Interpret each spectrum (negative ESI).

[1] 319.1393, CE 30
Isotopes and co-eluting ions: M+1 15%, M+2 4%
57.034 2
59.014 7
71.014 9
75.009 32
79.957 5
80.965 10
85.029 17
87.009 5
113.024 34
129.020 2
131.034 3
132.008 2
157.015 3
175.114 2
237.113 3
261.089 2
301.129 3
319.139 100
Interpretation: Likely formula C14H24O8 ([M-H]-, ion C14H23O8-). Estimated probability 0.97. RT 3.5 min.
Annotated peaks: m/z 319.139 precursor | m/z 301.129 C14H21O7- | m/z 237.113 C13H17O4- | m/z 157.015 C6H5O5- | m/z 131.034 C5H7O4- | m/z 129.020 C5H5O4- | m/z 113.024 C5H5O3- | m/z 87.009 C3H3O3- | m/z 85.029 C4H5O2- | m/z 75.009 C2H3O3- | m/z 71.014 C3H3O2- | m/z 59.014 C2H3O2- | m/z 57.034 C3H5O-

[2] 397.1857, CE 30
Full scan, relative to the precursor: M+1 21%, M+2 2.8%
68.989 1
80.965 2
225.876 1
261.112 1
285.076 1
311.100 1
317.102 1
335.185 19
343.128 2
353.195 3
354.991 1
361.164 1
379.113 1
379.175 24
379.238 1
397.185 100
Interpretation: Likely formula C20H30O8 ([M-H]-, ion C20H29O8-). Estimated probability 0.90. RT 3.5 min.
Annotated peaks: m/z 397.185 precursor | m/z 379.175 C20H27O7- | m/z 353.195 C19H29O6- | m/z 335.185 C19H27O5-

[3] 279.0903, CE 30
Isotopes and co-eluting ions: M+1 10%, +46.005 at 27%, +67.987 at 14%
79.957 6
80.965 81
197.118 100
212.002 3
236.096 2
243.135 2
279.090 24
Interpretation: The ion is C11H19O6S-. Estimated probability 0.99. RT 3.5 min.
Annotated peaks: m/z 279.090 precursor | m/z 197.118 C11H17O3- | m/z 80.965 HO3S-

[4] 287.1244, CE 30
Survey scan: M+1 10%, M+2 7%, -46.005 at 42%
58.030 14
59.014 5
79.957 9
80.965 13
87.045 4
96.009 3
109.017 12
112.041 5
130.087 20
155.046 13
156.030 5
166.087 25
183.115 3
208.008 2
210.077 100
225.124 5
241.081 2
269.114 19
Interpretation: The ion is C12H19N2O6-. Class: Carboxylic acids and derivatives. Estimated probability 1.00. RT 3.5 min.
Annotated peaks: m/z 269.114 C12H17N2O5- | m/z 225.124 C11H17N2O3- | m/z 210.077 C10H12NO4- | m/z 166.087 C9H12NO2- | m/z 156.030 C6H6NO4- | m/z 155.046 C6H7N2O3- | m/z 130.087 C6H12NO2- | m/z 112.041 C5H6NO2- | m/z 109.017 C5H3NO2-• | m/z 87.045 C4H7O2- | m/z 59.014 C2H3O2- | m/z 58.030 C2H4NO-

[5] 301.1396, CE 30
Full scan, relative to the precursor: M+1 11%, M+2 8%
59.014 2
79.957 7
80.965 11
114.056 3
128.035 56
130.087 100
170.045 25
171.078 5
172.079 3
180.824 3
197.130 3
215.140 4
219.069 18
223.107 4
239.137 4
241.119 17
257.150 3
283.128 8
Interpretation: The ion is C13H21N2O6-. Class: Carboxylic acids and derivatives. Estimated probability 1.00. RT 3.5 min.
Annotated peaks: m/z 241.119 C11H17N2O4- | m/z 171.078 C7H11N2O3- | m/z 170.045 C7H8NO4- | m/z 130.087 C6H12NO2- | m/z 128.035 C5H6NO3-

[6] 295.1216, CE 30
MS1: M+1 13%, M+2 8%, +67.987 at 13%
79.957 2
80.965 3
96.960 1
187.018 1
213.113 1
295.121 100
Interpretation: Likely formula C12H24O6S ([M-H]-, ion C12H23O6S-). Estimated probability 0.98. RT 3.5 min.
Ranked candidates for C12H24O6S [M-H]-: decyl 2-sulfooxyacetate, CCCCCCCCCCOC(=O)COS(=O)(=O)O 13% | something else 87%
Annotated peaks: m/z 295.121 precursor | m/z 213.113 C11H17O4- | m/z 96.960 HO4S- | m/z 80.965 HO3S-

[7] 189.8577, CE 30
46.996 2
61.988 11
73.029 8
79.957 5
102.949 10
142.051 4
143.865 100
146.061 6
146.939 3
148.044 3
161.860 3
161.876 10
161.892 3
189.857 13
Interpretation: No annotation. RT 3.5 min.

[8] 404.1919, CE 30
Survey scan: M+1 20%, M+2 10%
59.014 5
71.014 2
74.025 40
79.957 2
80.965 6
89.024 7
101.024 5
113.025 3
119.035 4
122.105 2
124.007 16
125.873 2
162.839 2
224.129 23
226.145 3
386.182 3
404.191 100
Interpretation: Likely formula C18H31NO9 ([M-H]-, ion C18H30NO9-). Estimated probability 0.97. RT 3.5 min.
Annotated peaks: m/z 404.191 precursor | m/z 386.182 C18H28NO8- | m/z 226.145 C12H20NO3- | m/z 224.129 C12H18NO3- | m/z 119.035 C4H7O4- | m/z 113.025 C5H5O3- | m/z 101.024 C4H5O3- | m/z 89.024 C3H5O3- | m/z 74.025 C2H4NO2- | m/z 71.014 C3H3O2- | m/z 59.014 C2H3O2-

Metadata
Sample origin: Mus musculus
Instrument: Thermo Orbitrap Exploris 120
Study design: Young mice were gavaged with sodium fluoride at low or high dose or with saline for 8 weeks to test how fluoride affects the intestinal barrier and gut microbiota. Ileal contents were profiled by untargeted metabolomics to link metabolite changes to barrier and cytoskeleton effects.
Time: 8 weeks
Dose: 12 mg/kg
Material: ileal contents
Strain: C57BL/6J
Treatment: sodium fluoride (gavage)
Extract: 80% methanol-water
Title: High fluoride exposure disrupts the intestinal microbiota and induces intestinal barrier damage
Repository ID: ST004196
